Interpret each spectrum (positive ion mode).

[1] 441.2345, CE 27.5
55.0549 / 6 "C4H7+"
70.0658 / 100 "C4H8N+"
72.0815 / 60 "C4H10N+"
84.0450 / 12 "C4H6NO+"
116.0708 / 40 "C5H10NO2+"
181.0978 / 6 "C9H13N2O2+"
199.1072 / 4
209.0926 / 4 "C10H13N2O3+"
213.1236 / 7 "C10H17N2O3+"
215.1394 / 8 "C10H19N2O3+"
227.1036 / 4 "C10H15N2O4+"
326.1713 / 4 "C15H24N3O5+ loss of C5H9NO2"
Interpretation: Likely formula C20H32N4O7 ([M+H]+, ion C20H33N4O7+). Class: Polypeptides.
Candidates for C20H32N4O7 [M+H]+, with the chance of each: CC(C)C(NC(=O)C1CCCN1)C(=O)NC(CCC(=O)O)C(=O)N1CCCC1C(=O)O (in silico) 22%; other 78%

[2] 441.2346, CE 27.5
69.0706 / 8 "C5H9+"
70.0658 / 77 "C4H8N+"
86.0970 / 100 "C5H12N+"
88.0399 / 4 "C3H6NO2+"
116.0707 / 11 "C5H10NO2+"
125.0713 / 9 "C6H9N2O+"
183.0651 / 5 "C9H11O4+"
185.0924 / 11 "C8H13N2O3+"
196.0601 / 11 "C9H10NO4+"
213.0869 / 11 "C9H13N2O4+"
225.1027 / 5 "C14H13N2O+"
326.1708 / 13
377.1509 / 9
Interpretation: Likely formula C20H32N4O7 ([M+H]+, ion C20H33N4O7+).
Candidates for C20H32N4O7 [M+H]+, with the chance of each: CCC(C)C(NC(=O)C1CCCN1C(=O)C(N)CC(=O)O)C(=O)N1CCCC1C(=O)O (in silico) 18%; other 82%

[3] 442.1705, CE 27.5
93.0703 / 6 "C7H9+"
121.0650 / 100 "C8H9O+"
138.0913 / 27
Interpretation: Precursor ion composition C20H28NO10+; no structure assigned.

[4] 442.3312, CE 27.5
81.0703 / 9 "C6H9+"
91.0549 / 13 "C7H7+"
93.0705 / 26 "C7H9+"
95.0496 / 8 "C6H7O+"
103.0548 / 8 "C8H7+"
121.0650 / 100 "C8H9O+"
121.1013 / 5 "C9H13+"
133.1026 / 5
205.8231 / 5
442.3305 / 52 "precursor"
Interpretation: Ion formula C28H44NO3+; adduct and structure open.

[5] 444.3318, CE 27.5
57.0707 / 100 "C4H9+"
69.0706 / 9 "C5H9+"
70.0658 / 14
89.0602 / 57
91.0547 / 10 "C7H7+"
93.0705 / 26 "C7H9+"
95.0497 / 11 "C6H7O+"
121.0651 / 69 "C8H9O+"
130.0866 / 22
133.0856 / 34
165.0913 / 21 "C10H13O2+"
203.1277 / 13 "C10H19O4+"
209.1175 / 13 "C12H17O3+"
233.1889 / 11
277.2166 / 10
315.1801 / 77 "C16H27O6+ loss of C8H19N"
382.3674 / 11
427.3039 / 25
Interpretation: Ion formula C24H46NO6+; adduct and structure open. Class: Benzene and substituted derivatives.

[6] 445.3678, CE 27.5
55.0549 / 13 "C4H7+"
57.0708 / 5 "C4H9+"
67.0549 / 5 "C5H7+"
69.0706 / 25 "C5H9+"
81.0705 / 10 "C6H9+"
83.0861 / 11 "C6H11+"
95.0856 / 8 "C7H11+"
97.1016 / 5 "C7H13+"
107.0862 / 5 "C8H11+"
109.1014 / 8 "C8H13+"
137.0962 / 8 "C9H13O+"
149.0960 / 9 "C10H13O+"
163.1119 / 10 "C11H15O+"
165.0910 / 100 "C10H13O2+"
177.0911 / 7 "C11H13O2+"
191.1071 / 5 "C12H15O2+"
205.1222 / 9 "C13H17O2+"
445.3710 / 5 "precursor"
Interpretation: Ion formula C29H49O3+; adduct and structure open.

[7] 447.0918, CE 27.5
153.0183 / 5 "C7H5O4+"
271.0599 / 100 "C15H11O5+ loss of C6H8O6"
Interpretation: Likely formula C21H18O11 ([M+H]+, ion C21H19O11+).
Candidates for C21H18O11 [M+H]+, with the chance of each: O=C(O)C1OC(Oc2cc(O)c3c(=O)c(-c4ccc(O)cc4)coc3c2)C(O)C(O)C1O 16%; other 84%

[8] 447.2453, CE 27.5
55.0550 / 6 "C4H7+"
70.0657 / 11 "C4H8N+"
72.0815 / 65 "C4H10N+"
74.0607 / 14 "C3H8NO+"
84.0449 / 7 "C4H6NO+"
86.0969 / 100 "C5H12N+"
101.0712 / 6 "C4H9N2O+"
128.1071 / 9 "C7H14NO+"
173.1283 / 10 "C8H17N2O2+"
183.1132 / 5 "C9H15N2O2+"
187.1441 / 16 "C9H19N2O2+"
201.1235 / 9 "C9H17N2O3+"
215.1395 / 4 "C10H19N2O3+"
247.1288 / 25 "C10H19N2O5+"
296.1975 / 9 "C15H26N3O3+ loss of C4H9NO5"
Interpretation: Likely formula C19H34N4O8 ([M+H]+, ion C19H35N4O8+).
Candidates for C19H34N4O8 [M+H]+, with the chance of each: CCC(C)C(N)C(=O)NC(C(=O)NC(C(=O)NC(CC(=O)O)C(=O)O)C(C)C)C(C)O (in silico) 14%; other 86%

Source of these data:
Study organism: Marchantia polymorpha
Instrument: Q Exactive
Project: Reference metabolome of Marchantia polymorpha, several tissues, redundant spectra removed
